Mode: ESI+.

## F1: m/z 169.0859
169.086|100 C9H13O3+ (precursor), 151.112|10, 151.075|30 C9H11O2+ (H2O lost), 141.091|8, 137.060|9 C8H9O2+ (CH4O lost), 133.101|4, 133.065|7 C9H9O+ (2 H2O lost), 127.075|3, 123.117|8, 123.081|64 C8H11O+ (CH2O2 lost), 113.060|11 C6H9O2+ (C3H4O lost), 111.080|1, 111.044|1, 109.101|7, 109.065|30 C7H9O+ (C2H4O2 lost), 107.086|16, 105.070|9 C8H9+ (CH2O2 + H2O lost), 99.081|2 C6H11O+ (C3H2O2 lost), 95.086|14 C7H11+ (C2H2O3 lost), 95.049|3 C6H7O+ (C3H6O2 lost), 93.070|4 C7H9+ (C2H4O3 lost), 91.054|4 C7H7+ (C2H6O3 lost), 85.065|2, 81.070|13 C6H9+ (C3H4O3 lost), 79.054|2 C6H7+ (C3H6O3 lost), 71.049|1 C4H7O+ (C5H6O2 lost), 69.070|1, 67.054|3 C5H7+ (C4H6O3 lost)
ID: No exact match. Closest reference: Hydroxyphenyllactic acid, O=C(O)C(O)Cc1ccc(O)cc1 ([M+H]+ 183.0652), shifted by -13.9793 (+H2 -O). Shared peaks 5, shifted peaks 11. Likely C9H12O3, observed as [M+H]+. Treat the relationship as a lead only. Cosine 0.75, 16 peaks. It comes off at 13.3 min.

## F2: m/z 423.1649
423.167|90 C21H27O9+ (precursor), 405.155|100 C21H25O8+ (H2O lost), 405.118|50, 391.141|48, 387.143|89 C21H23O7+ (2 H2O lost), 377.159|61 C20H25O7+ (CH2O2 lost), 377.122|35, 373.127|47, 363.141|43, 359.149|85 C20H23O6+ (CH2O2 + H2O lost), 359.112|47 C19H19O7+ (C2H8O2 lost), 345.132|71, 341.139|42 C20H21O5+ (CH6O4 lost), 327.123|52 C19H19O5+ (C2H8O4 lost), 317.138|48 C18H21O5+ (C3H6O4 lost), 317.102|39 C17H17O6+ (C4H10O3 lost), 313.143|42 C19H21O4+ (C2H6O5 lost), 313.106|42, 299.128|63 C18H19O4+ (C3H8O5 lost), 285.112|44 C17H17O4+ (C4H10O5 lost), 281.116|36, 271.096|35 C16H15O4+ (C5H12O5 lost), 257.117|40 C16H17O3+ (C5H10O6 lost), 255.102|35 C16H15O3+ (C5H12O6 lost), 253.122|36 C17H17O2+ (C4H10O7 lost), 243.102|38 C15H15O3+ (C6H12O6 lost), 239.107|39 C16H15O2+ (C5H12O7 lost), 211.112|34 C15H15O+
ID: Likely formula C21H26O9 ([M+H]+, ion C21H27O9+). Confidence 0.86. It comes off at 13.3 min.

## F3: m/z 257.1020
257.102|10 C12H17O6+ (precursor), 243.087|23 C11H15O6+ (CH2 lost), 239.128|10, 225.112|11, 225.076|95 C11H13O5+ (CH4O lost), 221.117|11, 211.060|20 C10H11O5+ (C2H6O lost), 207.102|12, 207.065|38 C11H11O4+ (CH6O2 lost), 197.117|8, 197.081|17 C10H13O4+ (C2H4O2 lost), 193.086|21 C11H13O3+ (CH2O2 + H2O lost), 193.050|100 C10H9O4+ (C2H8O2 lost), 181.086|11 C10H13O3+ (C2H4O3 lost), 179.107|16 C11H15O2+ (CH2O4 lost), 179.070|31 C10H11O3+ (C2H6O3 lost), 175.075|8 C11H11O2+ (CH6O4 lost), 175.039|15 C10H7O3+ (C2H10O3 lost), 165.091|26 C10H13O2+ (C2H4O4 lost), 165.055|54 C9H9O3+ (C3H8O3 lost), 151.075|17 C9H11O2+ (C3H6O4 lost), 149.060|20 C9H9O2+ (C3H8O4 lost), 147.081|19 C10H11O+ (C2H6O5 lost), 147.044|21 C9H7O2+ (C3H10O4 lost), 137.060|26 C8H9O2+ (C4H8O4 lost), 123.044|8 C7H7O2+ (C5H10O4 lost), 121.065|43 C8H9O+ (C4H8O5 lost), 93.070|11 C7H9+ (C5H8O6 lost)
ID: Likely formula C12H16O6 ([M+H]+, ion C12H17O6+). Confidence 0.99. It comes off at 13.4 min.

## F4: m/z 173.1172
173.118|4 C9H17O3+ (precursor), 155.107|11 C9H15O2+ (H2O lost), 155.070|5, 145.101|8, 145.065|4, 141.091|4, 141.055|2, 137.096|9 C9H13O+ (2 H2O lost), 131.086|3, 127.112|10 C8H15O+ (CH2O2 lost), 127.075|10 C7H11O2+ (C2H6O lost), 123.081|6, 117.070|3, 113.096|4 C7H13O+ (C2H4O2 lost), 113.060|12 C6H9O2+ (C3H8O lost), 109.101|100 C8H13+ (CH2O2 + H2O lost), 109.065|2 C7H9O+ (C2H8O2 lost), 97.065|2 C6H9O+ (C3H8O2 lost), 95.086|20 C7H11+ (C2H6O3 lost), 95.049|6 C6H7O+ (C3H10O2 lost), 85.101|6, 85.065|4 C5H9O+ (C4H8O2 lost), 83.086|2 C6H11+ (C3H6O3 lost), 81.070|3 C6H9+ (C3H8O3 lost), 71.049|5 C4H7O+ (C5H10O2 lost), 69.070|3 C5H9+ (C4H8O3 lost), 67.054|17 C5H7+ (C4H10O3 lost), 57.034|3 C3H5O+ (C6H12O2 lost)
ID: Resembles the [M+H]+ spectrum of FA 9:2 (m/z 155.1067); the precursor differs by +H2O. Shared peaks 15, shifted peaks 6. That gives C9H17O3+. The link is tentative. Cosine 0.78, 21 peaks. It comes off at 13.4 min.

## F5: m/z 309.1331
309.134|12 C16H21O6+ (precursor), 291.159|4, 291.122|10 C16H19O5+ (H2O lost), 277.107|3, 273.113|4, 263.128|10 C15H19O4+ (CH2O2 lost), 250.108|3, 249.112|7 C14H17O4+ (C2H4O2 lost), 249.076|3, 245.117|8 C15H17O3+ (CH2O2 + H2O lost), 231.102|8 C14H15O3+ (C2H6O3 lost), 221.117|4 C13H17O3+ (C3H4O3 lost), 217.123|6 C14H17O2+ (C2H4O4 lost), 217.086|4 C13H13O3+ (C3H8O3 lost), 213.091|3, 203.107|7 C13H15O2+ (C3H6O4 lost), 203.071|3, 193.144|3, 189.091|5 C12H13O2+ (C4H8O4 lost), 187.112|3, 175.133|12, 175.112|4, 175.076|3, 159.081|3, 133.101|4 C10H13+ (C6H8O6 lost), 117.091|51 C6H13O2+ (C10H8O4 lost), 59.049|100 C3H7O+, 57.034|6 C3H5O+
ID: The ion is C16H21O6+. Confidence 0.99. It comes off at 13.4 min.

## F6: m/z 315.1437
297.150|44, 297.133|49 C15H21O6+ (H2O lost), 279.123|52 C15H19O5+ (2 H2O lost), 269.154|56, 269.116|52, 265.108|77 C14H17O5+ (CH6O2 lost), 255.138|53, 255.123|64 C13H19O5+ (C2H4O2 lost), 255.102|61, 251.128|48 C14H19O4+ (CH2O2 + H2O lost), 251.092|45 C13H15O5+ (C2H8O2 lost), 247.097|50 C14H15O4+ (CH8O3 lost), 241.123|54, 237.112|100 C13H17O4+ (C2H6O3 lost), 227.107|47, 223.097|49 C12H15O4+ (C3H8O3 lost), 219.102|80 C13H15O3+ (C2H8O4 lost), 209.118|52 C12H17O3+ (C3H6O4 lost), 205.086|64 C12H13O3+ (C3H10O4 lost), 195.102|49 C11H15O3+ (C4H8O4 lost), 191.107|88 C12H15O2+ (C3H8O5 lost), 177.091|57 C11H13O2+ (C4H10O5 lost), 173.096|54 C12H13O+ (C3H10O6 lost), 169.086|87 C9H13O3+ (C6H10O4 lost), 167.107|60 C10H15O2+ (C5H8O5 lost), 163.075|56 C10H11O2+ (C5H12O5 lost), 123.080|50 C8H11O+ (C7H12O6 lost), 109.065|56 C7H9O+
ID: Likely formula C15H22O7 ([M+H]+, ion C15H23O7+). Confidence 0.84. It comes off at 13.4 min.

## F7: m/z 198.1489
198.149|100 C11H20NO2+ (precursor), 180.138|40 C11H18NO+ (H2O lost), 180.110|3, 170.936|1, 170.154|1, 166.086|1, 162.100|1, 152.143|11 C10H18N+ (CH2O2 lost), 152.115|2, 151.112|1, 138.100|1, 138.091|3 C8H12NO+ (C3H8O lost), 138.063|1, 138.055|1, 137.096|1, 134.105|1, 124.084|1, 124.076|1, 124.047|1, 110.105|1, 110.096|1, 109.101|2 C8H13+ (C3H7NO2 lost), 108.089|1, 96.089|1, 95.086|1, 69.070|1
ID: The ion is C11H20NO2+. Confidence 1.00. It comes off at 13.4 min.

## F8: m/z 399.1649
381.154|17 C19H25O8+ (H2O lost), 363.142|14, 353.159|15 C18H25O7+ (CH2O2 lost), 349.128|28 C18H21O7+ (CH6O2 lost), 335.148|21, 331.117|19 C18H19O6+ (CH8O3 lost), 321.132|24, 321.097|15 C16H17O7+ (C3H10O2 lost), 303.123|22 C17H19O5+ (C2H8O4 lost), 289.108|16 C16H17O5+ (C3H10O4 lost), 285.112|15 C17H17O4+ (C2H10O5 lost), 275.128|23 C16H19O4+ (C3H8O5 lost), 275.092|18, 271.096|14 C16H15O4+ (C3H12O5 lost), 261.112|15 C15H17O4+ (C4H10O5 lost), 257.117|17 C16H17O3+ (C3H10O6 lost), 245.102|100 C11H17O6+ (C8H10O3 lost), 243.102|18, 227.091|34 C11H15O5+ (C8H12O4 lost), 219.102|14 C13H15O3+ (C6H12O6 lost), 213.076|39 C10H13O5+ (C9H14O4 lost), 195.065|49 C10H11O4+, 167.071|38 C9H11O3+, 155.070|64 C8H11O3+, 149.060|14 C9H9O2+, 137.060|27 C8H9O2+, 121.065|16 C8H9O+, 111.044|24 C6H7O2+
ID: Likely formula C19H26O9 ([M+H]+, ion C19H27O9+). Confidence 0.96. It comes off at 13.5 min.

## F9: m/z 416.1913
399.166|11 C19H27O9+ (NH3 lost), 399.130|5, 398.253|6, 381.154|14 C19H25O8+ (H2O + NH3 lost), 381.119|7, 367.139|6 C18H23O8+ (CH7NO lost), 363.144|7 C19H23O7+ (2 H2O + NH3 lost), 349.128|7 C18H21O7+ (CH9NO2 lost), 335.149|7 C18H23O6+ (CH7NO3 lost), 321.134|7 C17H21O6+ (C2H9NO3 lost), 245.102|100 C11H17O6+ (C8H13NO3 lost), 227.092|17 C11H15O5+ (C8H15NO4 lost), 213.076|18 C10H13O5+, 203.128|7 C10H19O4+, 202.144|21 C10H20NO3+, 195.065|27 C10H11O4+, 170.118|44 C9H16NO2+, 167.070|13 C9H11O3+, 155.070|52 C8H11O3+, 153.091|6 C9H13O2+, 149.060|6 C9H9O2+, 137.060|16 C8H9O2+, 135.081|7 C9H11O+, 127.076|7 C7H11O2+, 125.096|6 C8H13O+, 111.044|9 C6H7O2+, 107.086|5 C8H11+, 102.055|18
ID: The ion is C19H30NO9+. Confidence 1.00. It comes off at 13.5 min.

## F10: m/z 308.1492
308.149|100 C16H22NO5+ (precursor), 290.175|2, 290.137|8, 290.102|6, 276.123|31 C15H18NO4+ (CH4O lost), 276.086|6, 262.142|5, 258.113|66 C15H16NO3+ (CH6O2 lost), 258.076|3, 248.128|6 C14H18NO3+ (C2H4O2 lost), 248.092|3 C13H14NO4+ (C3H8O lost), 234.112|2, 230.118|9 C14H16NO2+ (C2H6O3 lost), 230.081|3 C13H12NO3+ (C3H10O2 lost), 222.112|1, 220.096|2, 216.065|2, 204.138|1, 202.122|5 C13H16NO+ (C3H6O4 lost), 202.086|2, 188.071|2, 174.091|2, 153.055|4 C8H9O3+ (C8H13NO2 lost), 150.092|19 C9H12NO+ (C7H10O4 lost), 139.039|3 C7H7O3+ (C9H15NO2 lost), 138.091|3 C8H12NO+ (C8H10O4 lost), 115.075|2, 59.049|2
ID: Likely formula C16H21NO5 ([M+H]+, ion C16H22NO5+). Confidence 0.90. It comes off at 13.5 min.

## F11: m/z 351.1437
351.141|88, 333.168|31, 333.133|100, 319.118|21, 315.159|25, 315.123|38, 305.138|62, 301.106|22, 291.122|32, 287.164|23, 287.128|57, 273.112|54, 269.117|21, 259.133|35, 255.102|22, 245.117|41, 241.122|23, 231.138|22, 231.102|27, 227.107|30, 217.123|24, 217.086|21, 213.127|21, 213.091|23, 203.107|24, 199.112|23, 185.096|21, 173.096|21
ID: No annotation. It comes off at 13.6 min.

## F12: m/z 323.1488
323.149|100 C17H23O6+ (precursor), 305.174|21, 305.138|84 C17H21O5+ (H2O lost), 305.102|30, 287.128|48 C17H19O4+ (2 H2O lost), 277.144|62 C16H21O4+ (CH2O2 lost), 277.107|38 C15H17O5+ (C2H6O lost), 263.127|33 C15H19O4+ (C2H4O2 lost), 263.091|27 C14H15O5+ (C3H8O lost), 259.133|53 C16H19O3+ (CH2O2 + H2O lost), 249.112|24 C14H17O4+ (C3H6O2 lost), 245.117|42 C15H17O3+ (C2H6O3 lost), 245.081|28 C14H13O4+ (C3H10O2 lost), 231.138|29 C15H19O2+ (C2H4O4 lost), 231.102|35 C14H15O3+ (C3H8O3 lost), 217.122|36 C14H17O2+ (C3H6O4 lost), 217.086|36 C13H13O3+ (C4H10O3 lost), 203.107|25 C13H15O2+ (C4H8O4 lost), 203.070|22 C12H11O3+ (C5H12O3 lost), 199.112|23 C14H15O+ (C3H8O5 lost), 189.091|27 C12H13O2+ (C5H10O4 lost), 175.112|22 C12H15O+ (C5H8O5 lost), 175.076|21 C11H11O2+ (C6H12O4 lost), 173.096|23 C12H13O+ (C5H10O5 lost), 171.117|22 C13H15+ (C4H8O6 lost), 159.081|20 C11H11O+ (C6H12O5 lost), 157.101|21 C12H13+ (C5H10O6 lost), 59.049|20 C3H7O+
ID: Likely formula C17H22O6 ([M+H]+, ion C17H23O6+). Confidence 0.83. It comes off at 13.6 min.
Possible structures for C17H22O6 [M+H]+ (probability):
  CC(C)(C)C12CC3OC(=O)C4(CCCC34C13COC(=O)C3O)O2 (0.06)
  CC1CCC23C4C(=O)OC2(OC2OC(=O)C4C2(C)C3(C)C)C1O (0.04)
  not listed (0.90)

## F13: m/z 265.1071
265.107|35 C14H17O5+ (precursor), 247.133|16, 247.096|13 C14H15O4+ (H2O lost), 233.081|100 C13H13O4+ (CH4O lost), 230.081|9, 229.123|6, 219.138|11, 219.102|13 C13H15O3+ (CH2O2 lost), 215.034|6, 205.122|10, 205.086|21 C12H13O3+ (C2H4O2 lost), 205.050|6 C11H9O4+ (C3H8O lost), 204.102|12, 201.127|7, 201.091|7 C13H13O2+ (CH2O2 + H2O lost), 191.107|8 C12H15O2+ (C2H2O3 lost), 191.070|82 C11H11O3+ (C3H6O2 lost), 187.112|6 C13H15O+ (CH2O4 lost), 187.076|11 C12H11O2+ (C2H6O3 lost), 177.091|11 C11H13O2+ (C3H4O3 lost), 175.112|6 C12H15O+ (C2H2O4 lost), 173.096|8 C12H13O+ (C2H4O4 lost), 163.075|18 C10H11O2+ (C4H6O3 lost), 161.096|6 C11H13O+ (C3H4O4 lost), 159.117|8 C12H15+ (C2H2O5 lost), 159.081|9 C11H11O+ (C3H6O4 lost), 149.060|19 C9H9O2+ (C5H8O3 lost), 119.086|6 C9H11+ (C5H6O5 lost)
ID: The ion is C14H17O5+. Confidence 1.00. It comes off at 13.6 min.

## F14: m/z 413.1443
395.173|56, 395.131|63, 377.160|87, 377.122|59, 363.108|95 C18H19O8+ (CH6O2 lost), 349.163|89, 349.127|87, 335.148|70, 335.113|98 C17H19O7+ (C2H6O3 lost), 331.119|58, 321.133|64 C17H21O6+ (C2H4O4 lost), 317.138|100 C18H21O5+ (CH4O5 lost), 317.103|79 C17H17O6+ (C2H8O4 lost), 307.118|76 C16H19O6+ (C3H6O4 lost), 303.123|76 C17H19O5+ (C2H6O5 lost), 303.087|61 C16H15O6+ (C3H10O4 lost), 289.107|80 C16H17O5+ (C3H8O5 lost), 285.113|59 C17H17O4+ (C2H8O6 lost), 275.091|73 C15H15O5+ (C4H10O5 lost), 271.133|59 C17H19O3+ (C2H6O7 lost), 271.096|60 C16H15O4+ (C3H10O6 lost), 261.113|76 C15H17O4+ (C4H8O6 lost), 259.189|70, 247.097|61 C14H15O4+ (C5H10O6 lost), 231.102|76 C14H15O3+ (C5H10O7 lost), 217.087|59 C13H13O3+ (C6H12O7 lost), 215.107|64 C14H15O2+ (C5H10O8 lost), 189.091|64 C12H13O2+
ID: Likely formula C19H24O10 ([M+H]+, ion C19H25O10+). Confidence 0.89. It comes off at 13.6 min.

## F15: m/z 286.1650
286.166|41 C14H24NO5+ (precursor), 269.139|6 C14H21O5+ (NH3 lost), 269.102|4, 268.154|19 C14H22NO4+ (H2O lost), 268.128|3, 254.139|20 C13H20NO4+ (CH4O lost), 251.129|6 C14H19O4+ (H2O + NH3 lost), 240.160|14 C13H22NO3+ (CH2O2 lost), 236.129|3, 226.144|7 C12H20NO3+ (C2H4O2 lost), 226.107|3, 222.076|3, 215.901|8, 209.081|5 C11H13O4+ (C3H11NO lost), 208.106|4, 201.112|4, 183.102|4 C10H15O3+ (C4H9NO2 lost), 165.091|100 C10H13O2+ (C4H11NO3 lost), 163.075|3, 158.118|3, 155.107|8 C9H15O2+ (C5H9NO3 lost), 139.076|15 C8H11O2+ (C6H13NO3 lost), 137.096|34 C9H13O+ (C5H11NO4 lost), 123.081|3, 115.039|3, 109.101|8 C8H13+ (C6H11NO5 lost), 104.071|66 C4H10NO2+ (C10H14O3 lost), 95.086|5 C7H11+ (C7H13NO5 lost)
ID: The ion is C14H24NO5+. Confidence 0.99. It comes off at 13.7 min.

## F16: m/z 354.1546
354.154|61 C17H24NO7+ (precursor), 337.165|10, 337.128|9 C17H21O7+ (NH3 lost), 336.182|5, 336.146|16, 336.117|4, 322.165|6, 322.128|37 C16H20NO6+ (CH4O lost), 322.092|8, 319.154|13, 319.118|9 C17H19O6+ (H2O + NH3 lost), 318.139|5, 308.152|6, 304.118|8 C16H18NO5+ (CH6O2 lost), 294.133|20 C15H20NO5+ (C2H4O2 lost), 291.122|6 C16H19O5+ (CH5NO2 lost), 290.147|5, 290.103|7 C15H16NO5+ (C2H8O2 lost), 280.118|100 C14H18NO5+ (C3H6O2 lost), 277.107|4 C15H17O5+ (C2H7NO2 lost), 276.123|7 C15H18NO4+ (C2H6O3 lost), 262.106|8, 248.092|88 C13H14NO4+ (C4H10O3 lost), 234.112|4 C13H16NO3+ (C4H8O4 lost), 230.126|5, 220.097|27 C12H14NO3+ (C5H10O4 lost), 203.106|4, 201.091|5 C13H13O2+ (C4H11NO5 lost)
ID: Likely formula C17H23NO7 ([M+H]+, ion C17H24NO7+). Confidence 0.83. It comes off at 13.7 min.

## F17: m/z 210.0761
210.076|92 C10H12NO4+ (precursor), 196.061|61 C9H10NO4+ (CH2 lost), 196.007|1, 193.050|6 C10H9O4+ (NH3 lost), 192.147|1, 192.138|2, 192.111|3, 192.102|10, 182.081|1, 178.086|8, 168.065|5 C8H10NO3+ (C2H2O lost), 164.107|10, 154.095|1, 154.050|100 C7H8NO3+ (C3H4O lost), 150.100|1, 150.092|3, 150.063|1, 147.081|1, 136.084|1, 133.028|4 C8H5O2+ (C2H7NO2 lost), 122.060|1
ID: Likely formula C10H11NO4 ([M+H]+, ion C10H12NO4+). Confidence 0.76. It comes off at 13.7 min.

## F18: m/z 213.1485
195.138|26 C12H19O2+ (H2O lost), 195.102|28, 181.122|52 C11H17O2+ (CH4O lost), 181.086|52, 177.128|18 C12H17O+ (2 H2O lost), 167.107|23 C10H15O2+ (C2H6O lost), 163.112|57 C11H15O+ (CH6O2 lost), 163.075|16, 153.091|77 C9H13O2+ (C3H8O lost), 153.055|19, 151.065|21, 149.060|35, 145.101|33 C11H13+ (CH8O3 lost), 139.112|50 C9H15O+ (C3H6O2 lost), 139.075|23 C8H11O2+ (C4H10O lost), 135.117|50 C10H15+ (C2H6O3 lost), 135.081|31 C9H11O+ (C3H10O2 lost), 125.096|27 C8H13O+ (C4H8O2 lost), 123.081|35 C8H11O+ (C4H10O2 lost), 121.101|100 C9H13+ (C3H8O3 lost), 121.065|31, 119.086|37 C9H11+ (C3H10O3 lost), 111.081|18 C7H11O+ (C5H10O2 lost), 107.086|33 C8H11+ (C4H10O3 lost), 99.044|31 C5H7O2+ (C7H14O lost), 97.065|24 C6H9O+ (C6H12O2 lost), 95.086|14 C7H11+ (C5H10O3 lost), 93.070|29 C7H9+ (C5H12O3 lost)
ID: Likely formula C12H20O3 ([M+H]+, ion C12H21O3+). Confidence 0.86. It comes off at 13.7 min.

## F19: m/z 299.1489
281.139|47 C15H21O5+ (H2O lost), 281.104|22, 267.123|48 C14H19O5+ (CH4O lost), 267.087|31, 263.128|32 C15H19O4+ (2 H2O lost), 253.123|25, 253.108|31 C13H17O5+ (C2H6O lost), 249.112|100 C14H17O4+ (CH6O2 lost), 239.128|25 C13H19O4+ (C2H4O2 lost), 239.107|29, 239.092|49 C12H15O5+ (C3H8O lost), 235.133|35 C14H19O3+ (CH2O2 + H2O lost), 231.102|52 C14H15O3+ (CH8O3 lost), 221.118|57 C13H17O3+ (C2H6O3 lost), 221.081|46 C12H13O4+ (C3H10O2 lost), 207.102|42 C12H15O3+ (C3H8O3 lost), 207.066|30, 203.107|53 C13H15O2+ (C2H8O4 lost), 193.086|41 C11H13O3+ (C4H10O3 lost), 189.091|48 C12H13O2+ (C3H10O4 lost), 179.107|22 C11H15O2+ (C4H8O4 lost), 179.070|35 C10H11O3+ (C5H12O3 lost), 175.112|28 C12H15O+ (C3H8O5 lost), 175.075|29, 161.096|30 C11H13O+ (C4H10O5 lost), 161.060|23 C10H9O2+ (C5H14O4 lost), 151.076|28 C9H11O2+ (C6H12O4 lost), 133.101|24 C10H13+ (C5H10O6 lost)
ID: Likely formula C15H22O6 ([M+H]+, ion C15H23O6+). Confidence 0.93. It comes off at 13.7 min.

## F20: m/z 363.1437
363.144|100 C19H23O7+ (precursor), 345.169|58, 345.133|74 C19H21O6+ (H2O lost), 331.119|19 C18H19O6+ (CH4O lost), 327.159|23, 327.123|20 C19H19O5+ (2 H2O lost), 317.173|26, 317.138|58 C18H21O5+ (CH2O2 lost), 303.121|32, 299.164|27, 299.128|43 C18H19O4+ (CH2O2 + H2O lost), 289.143|18 C17H21O4+ (C2H2O3 lost), 285.112|34 C17H17O4+ (C2H6O3 lost), 271.133|34 C17H19O3+ (C2H4O4 lost), 271.096|18 C16H15O4+ (C3H8O3 lost), 257.154|19 C17H21O2+ (C2H2O5 lost), 257.117|34 C16H17O3+ (C3H6O4 lost), 243.138|19 C16H19O2+ (C3H4O5 lost), 243.102|26 C15H15O3+ (C4H8O4 lost), 239.107|20 C16H15O2+ (C3H8O5 lost), 229.123|23 C15H17O2+ (C4H6O5 lost), 225.127|18 C16H17O+ (C3H6O6 lost), 215.107|26 C14H15O2+ (C5H8O5 lost), 213.128|18 C15H17O+ (C4H6O6 lost), 211.112|22 C15H15O+ (C4H8O6 lost), 199.112|18 C14H15O+ (C5H8O6 lost), 171.117|18 C13H15+ (C6H8O7 lost), 157.101|17 C12H13+
ID: Likely formula C19H22O7 ([M+H]+, ion C19H23O7+). Confidence 0.94. It comes off at 13.7 min.

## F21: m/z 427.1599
409.149|77 C20H25O9+ (H2O lost), 395.132|47, 391.139|78 C20H23O8+ (2 H2O lost), 377.123|75 C19H21O8+ (CH6O2 lost), 363.143|84 C19H23O7+ (CH2O2 + H2O lost), 359.112|53 C19H19O7+ (CH8O3 lost), 349.128|100 C18H21O7+ (C2H6O3 lost), 345.134|51 C19H21O6+ (CH6O4 lost), 335.112|54 C17H19O7+ (C3H8O3 lost), 331.118|87 C18H19O6+ (C2H8O4 lost), 321.132|52, 317.138|64, 317.102|70 C17H17O6+ (C3H10O4 lost), 313.108|48 C18H17O5+ (C2H10O5 lost), 303.123|72 C17H19O5+ (C3H8O5 lost), 303.087|45, 289.107|74 C16H17O5+ (C4H10O5 lost), 287.128|61 C17H19O4+ (C3H8O6 lost), 285.112|67 C17H17O4+ (C3H10O6 lost), 271.097|59, 261.113|47, 257.119|51, 247.096|45 C14H15O4+ (C6H12O6 lost), 243.102|69 C15H15O3+ (C5H12O7 lost), 231.102|49 C14H15O3+ (C6H12O7 lost), 229.087|53 C14H13O3+ (C6H14O7 lost), 203.107|43 C13H15O2+, 201.091|49 C13H13O2+
ID: Likely formula C20H26O10 ([M+H]+, ion C20H27O10+). Confidence 0.95. It comes off at 13.7 min.

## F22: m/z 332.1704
315.143|4 C15H23O7+ (NH3 lost), 314.141|3, 297.170|2, 297.134|13 C15H21O6+ (H2O + NH3 lost), 283.118|7 C14H19O6+ (CH7NO lost), 279.123|2, 269.139|3, 269.102|3, 265.107|53 C14H17O5+ (CH9NO2 lost), 255.123|4 C13H19O5+ (C2H7NO2 lost), 251.092|8 C13H15O5+ (C2H11NO2 lost), 237.112|3, 233.081|7 C13H13O4+ (C2H13NO3 lost), 223.097|8 C12H15O4+ (C3H11NO3 lost), 219.102|4, 217.898|2, 209.117|2, 205.086|5 C12H13O3+ (C3H13NO4 lost), 191.070|12, 177.091|3, 167.070|100 C9H11O3+ (C6H15NO4 lost), 163.076|4, 153.055|34 C8H9O3+ (C7H17NO4 lost), 143.070|4, 135.044|10 C8H7O2+ (C7H19NO5 lost), 115.039|3, 111.044|4 C6H7O2+, 107.049|18 C7H7O+
ID: Likely formula C15H22O7 ([M+NH4]+, ion C15H26NO7+). Confidence 0.99. It comes off at 13.8 min.

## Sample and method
Listed for the study as a whole: Synechococcus, environmental samples
Acquired on: Q Exactive HF
Study design: Interlaboratory comparison of LC-MS/MS analysis of marine dissolved organic matter (DOM) and an algae extract. Samples include an algae extract, a marine DOM sample, and mixtures of the two at different ratios, with QC mix and water blanks.
Preparation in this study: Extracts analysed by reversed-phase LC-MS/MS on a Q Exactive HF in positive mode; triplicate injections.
Run details: method: positive mode LC-MS/MS, Q Exactive HF; material: marine dissolved organic matter
Study: DOM Interlab-LCMS 2021 - Lab24
